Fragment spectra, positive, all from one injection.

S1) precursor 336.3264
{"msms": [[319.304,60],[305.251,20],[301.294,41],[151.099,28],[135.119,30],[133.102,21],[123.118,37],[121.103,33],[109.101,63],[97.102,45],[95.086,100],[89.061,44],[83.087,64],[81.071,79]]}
C22H42NO+; most likely C22H41NO as [M+H]+. No structure assigned. RT = 7.3 min.
Peak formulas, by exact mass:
- 81.071 C6H9+
- 83.087 C6H11+
- 95.086 C7H11+
- 97.102 C7H13+
- 109.101 C8H13+
- 121.103 C9H13+
- 123.118 C9H15+
- 133.102 C10H13+
- 135.119 C10H15+

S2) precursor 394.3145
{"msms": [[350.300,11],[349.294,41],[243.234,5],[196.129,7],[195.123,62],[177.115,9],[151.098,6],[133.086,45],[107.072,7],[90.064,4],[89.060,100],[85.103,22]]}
C20H44NO6+; most likely C20H40O6 as [M+NH4]+. No structure assigned. Class: Carboxylic acids and derivatives. RT = 7.3 min.
Peak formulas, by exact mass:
- 85.103 C6H13+
- 89.060 C4H9O2+
- 107.072 C4H11O3+
- 133.086 C6H13O3+
- 151.098 C6H15O4+
- 195.123 C8H19O5+
- 243.234 C15H31O2+
- 349.294 C19H41O5+ (CH3NO lost)
Ranked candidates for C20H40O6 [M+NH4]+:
- CCCCCCCCCCCOCCOCCOCCOCCOC=O (in silico): 0.11
- CCCCCCCCC=COCCOCCOCCOCCOCCO (in silico): 0.03
- something else: 0.86

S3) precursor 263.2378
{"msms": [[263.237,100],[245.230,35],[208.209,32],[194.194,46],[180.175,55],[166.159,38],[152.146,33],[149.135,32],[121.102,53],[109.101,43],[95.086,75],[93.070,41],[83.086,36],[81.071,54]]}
Ion formula C18H31O+; adduct and structure open. RT = 7.4 min.
Peak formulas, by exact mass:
- 81.071 C6H9+
- 83.086 C6H11+
- 93.070 C7H9+
- 95.086 C7H11+
- 109.101 C8H13+
- 121.102 C9H13+
- 263.237 C18H31O+ precursor

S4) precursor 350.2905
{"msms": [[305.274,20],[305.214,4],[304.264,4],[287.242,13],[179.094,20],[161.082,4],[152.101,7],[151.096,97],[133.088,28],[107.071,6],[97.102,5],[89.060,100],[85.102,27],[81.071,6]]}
C18H40NO5+; most likely C18H36O5 as [M+NH4]+. No structure assigned. RT = 7.4 min.
Peak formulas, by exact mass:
- 81.071 C6H9+
- 85.102 C6H13+
- 97.102 C7H13+
- 107.071 C4H11O3+
- 151.096 C6H15O4+
Ranked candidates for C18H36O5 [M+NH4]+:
- CCCCCCCCCCCOCCOCCOCCOC=O (in silico): 0.15
- something else: 0.85

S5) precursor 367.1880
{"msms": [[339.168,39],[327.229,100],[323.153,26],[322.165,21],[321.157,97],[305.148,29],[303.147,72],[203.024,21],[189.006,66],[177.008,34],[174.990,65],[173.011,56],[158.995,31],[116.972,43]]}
Unknown. RT = 7.5 min

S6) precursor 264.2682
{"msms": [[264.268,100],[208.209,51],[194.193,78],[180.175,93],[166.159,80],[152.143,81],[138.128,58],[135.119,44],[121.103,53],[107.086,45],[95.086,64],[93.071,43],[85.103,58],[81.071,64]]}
Ion formula C18H34N+; adduct and structure open. Class: Organonitrogen compounds. RT = 7.5 min.
Peak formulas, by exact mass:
- 81.071 C6H9+
- 85.103 C6H13+
- 93.071 C7H9+
- 95.086 C7H11+
- 107.086 C8H11+
- 121.103 C9H13+
- 135.119 C10H15+
- 138.128 C9H16N+
- 152.143 C10H18N+
- 166.159 C11H20N+ (C7H14 lost)
- 180.175 C12H22N+ (C6H12 lost)
- 264.268 C18H34N+ precursor

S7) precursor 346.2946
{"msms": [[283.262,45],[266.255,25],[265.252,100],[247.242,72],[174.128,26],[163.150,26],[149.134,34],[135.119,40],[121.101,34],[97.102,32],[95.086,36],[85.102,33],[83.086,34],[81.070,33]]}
Ion formula C19H40NO4+; adduct and structure open. Class: Fatty Acyls. RT = 7.7 min.
Peak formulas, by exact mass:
- 81.070 C6H9+
- 83.086 C6H11+
- 85.102 C6H13+
- 95.086 C7H11+
- 97.102 C7H13+
- 121.101 C9H13+
- 135.119 C10H15+
- 149.134 C11H17+
- 174.128 C12H16N+
- 247.242 C18H31+ (CH9NO4 lost)
- 265.252 C18H33O+ (CH7NO3 lost)
- 283.262 C18H35O2+ (CH5NO2 lost)

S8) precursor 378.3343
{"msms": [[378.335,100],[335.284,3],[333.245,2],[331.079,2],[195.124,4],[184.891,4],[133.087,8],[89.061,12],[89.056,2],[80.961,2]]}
Ion formula C22H45NNaO2+; adduct and structure open. This ion alone may not settle the call. RT = 7.8 min

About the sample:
Mass spectrometer: Q Exactive
Study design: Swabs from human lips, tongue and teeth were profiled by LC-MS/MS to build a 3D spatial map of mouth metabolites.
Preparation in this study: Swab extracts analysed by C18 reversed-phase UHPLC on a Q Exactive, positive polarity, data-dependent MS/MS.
Method: C18 RP-UHPLC, Q Exactive, positive mode
Run type: standard
Dataset: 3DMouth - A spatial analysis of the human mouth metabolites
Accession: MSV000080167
